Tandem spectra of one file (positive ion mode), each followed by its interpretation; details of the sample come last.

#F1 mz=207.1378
(85.028;17) C4H5O2+;
(91.054;50) C7H7+;
(93.070;15) C7H9+;
(95.086;100) C7H11+;
(105.070;23) C8H9+;
(107.085;23) C8H11+;
(109.065;11) C7H9O+;
(119.049;54) C8H7O+;
(119.086;37) C9H11+;
(121.101;27) C9H13+;
(123.080;70) C8H11O+;
(123.117;16) C9H15+;
(131.085;12) C10H11+;
(147.044;45);
(147.117;30) C11H15+;
(149.096;55) C10H13O+;
(161.133;27) C12H17+;
(165.127;13) C11H17O+;
(175.039;47);
(189.127;35) C13H17O+;
(192.042;18);
(207.138;58) C13H19O2+ precursor
What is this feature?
Ion formula C13H19O2+; adduct and structure open. (p = 0.92). Observed at 8.3 min.

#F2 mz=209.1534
(81.070;16) C6H9+;
(83.049;17) C5H7O+;
(93.070;22) C7H9+;
(95.085;17) C7H11+;
(99.080;24) C6H11O+;
(107.085;41) C8H11+;
(109.101;16) C8H13+;
(121.065;15) C8H9O+;
(121.101;27) C9H13+;
(123.080;11) C8H11O+;
(125.096;12) C8H13O+;
(131.085;10) C10H11+;
(133.101;20) C10H13+;
(135.080;14) C9H11O+;
(149.096;100) C10H13O+;
(149.132;25) C11H17+;
(151.112;47) C10H15O+;
(153.091;14) C9H13O2+;
(163.148;14) C12H19+;
(173.132;20) C13H17+;
(191.143;35) C13H19O+;
(209.154;57) C13H21O2+ precursor
What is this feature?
Ion formula C13H21O2+; adduct and structure open. (p = 1.00). Observed at 8.3 min.

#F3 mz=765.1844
(71.049;6) C4H7O+;
(185.042;4) C6H10NaO5+;
(317.084;8) C11H18NaO9+;
(324.024;10) C15H9NaO7+•;
(331.100;14) C12H20NaO9+;
(463.142;56) C17H28NaO13+;
(765.185;100) C32H38NaO20+ precursor
Best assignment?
[M+Na]+ of C32H38O20: quercetin 3-(2G-xylosylrutinoside), CC1OC(OCC2OC(Oc3c(-c4ccc(O)c(O)c4)oc4cc(O)cc(O)c4c3=O)C(OC3OCC(O)C(O)C3O)C(O)C2O)C(O)C(O)C1O, or an isomer much like it. (p = 0.97). Observed at 8.4 min.
Possible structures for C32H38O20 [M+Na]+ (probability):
CC1OC(OCC2OC(Oc3c(-c4ccc(O)c(O)c4)oc4cc(O)cc(O)c4c3=O)C(OC3OCC(O)(CO)C3O)C(O)C2O)C(O)C(O)C1O, p=15%
CC1OC(OCC2OC(Oc3c(-c4ccc(O)c(O)c4)oc4cc(O)cc(O)c4c3=O)C(O)C(OC3OCC(O)(CO)C3O)C2O)C(O)C(O)C1O, p=12%
quercetin 3-(2G-xylosylrutinoside), CC1OC(OCC2OC(Oc3c(-c4ccc(O)c(O)c4)oc4cc(O)cc(O)c4c3=O)C(OC3OCC(O)C(O)C3O)C(O)C2O)C(O)C(O)C1O, p=7%
other, p=66%

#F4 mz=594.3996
(70.065;8) C4H8N+;
(84.081;4) C5H10N+;
(85.028;7) C4H5O2+;
(91.039;6) C3H7O3+;
(97.028;5) C5H5O2+;
(105.070;4) C8H9+;
(107.086;5) C8H11+;
(114.091;5) C6H12NO+;
(124.112;4) C8H14N+;
(126.128;4) C8H16N+;
(145.101;5) C11H13+;
(147.117;9) C11H15+;
(159.117;6) C12H15+;
(161.133;13) C12H17+;
(173.133;5) C13H17+;
(253.195;11) C19H25+;
(255.211;18) C19H27+;
(287.054;4) C15H11O6+;
(435.274;5) C25H39O6+;
(558.379;4) C33H52NO6+;
(576.389;31) C33H54NO7+;
(594.400;100) C33H56NO8+ precursor
Identity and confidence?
Ion formula C33H56NO8+; adduct and structure open. Class: Steroids and steroid derivatives. (p = 1.00). Observed at 8.4 min.

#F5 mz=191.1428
(81.070;14) C6H9+;
(93.070;16) C7H9+;
(95.085;18) C7H11+;
(103.021;12);
(105.070;18) C8H9+;
(107.049;13) C7H7O+;
(107.085;48) C8H11+;
(109.065;17) C7H9O+;
(114.055;16);
(121.065;32) C8H9O+;
(121.101;36) C9H13+;
(123.080;15) C8H11O+;
(131.085;27) C10H11+;
(133.101;26) C10H13+;
(135.080;22) C9H11O+;
(145.101;16) C11H13+;
(147.117;17) C11H15+;
(149.096;25) C10H13O+;
(149.132;14) C11H17+;
(163.148;15) C12H19+;
(173.132;44) C13H17+;
(191.143;100) C13H19O+ precursor
Best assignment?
Ion formula C13H19O+; adduct and structure open. (p = 1.00). Observed at 8.4 min.

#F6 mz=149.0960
(79.054;10) C6H7+;
(81.070;4) C6H9+;
(91.054;20) C7H7+;
(93.070;34) C7H9+;
(95.049;6) C6H7O+;
(103.054;4) C8H7+;
(105.070;15) C8H9+;
(106.041;3);
(107.049;29) C7H7O+;
(107.085;24) C8H11+;
(109.065;3) C7H9O+;
(116.062;3);
(119.085;3) C9H11+;
(121.028;2);
(121.065;14) C8H9O+;
(121.101;31) C9H13+;
(123.080;3) C8H11O+;
(125.961;3);
(129.070;2);
(130.966;2);
(131.085;18) C10H11+;
(149.096;100) C10H13O+ precursor
What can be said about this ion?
Ion formula C10H13O+; adduct and structure open. (p = 1.00). Observed at 8.4 min.

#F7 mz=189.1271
(91.054;6) C7H7+;
(105.070;18) C8H9+;
(119.086;27) C9H11+;
(131.085;5) C10H11+;
(133.065;5) C9H9O+;
(133.101;13) C10H13+;
(135.080;6) C9H11O+;
(141.070;4) C11H9+;
(143.085;9) C11H11+;
(145.101;13) C11H13+;
(147.080;15) C10H11O+;
(147.117;22) C11H15+;
(156.093;38) C12H12+•;
(159.080;7) C11H11O+;
(159.117;11) C12H15+;
(160.088;4);
(161.096;6) C11H13O+;
(161.132;13) C12H17+;
(165.021;5);
(171.117;53) C13H15+;
(174.104;20) C12H14O+•;
(189.127;100) C13H17O+ precursor
Which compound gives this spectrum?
Ion formula C13H17O+; adduct and structure open. (p = 1.00) Possibly an in-source product of F1. Observed at 8.4 min.

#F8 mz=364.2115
(97.065;4) C6H9O+;
(273.135;11) C16H19NO3+•;
(302.174;100) C18H24NO3+;
(320.185;18) C18H26NO4+;
(346.201;10) C20H28NO4+;
(364.212;20) C20H30NO5+ precursor
Which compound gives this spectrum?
Ion formula C20H30NO5+; adduct and structure open. (p = 0.95). Observed at 8.4 min.

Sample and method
Organism or sample type: Solanum lycopersicum
Mass spectrometer: Q Exactive
Material: Leaves
Method: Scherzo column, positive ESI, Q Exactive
Extract: methanol-water (1:1)
Title: Tomato Endophyte Positive Mode
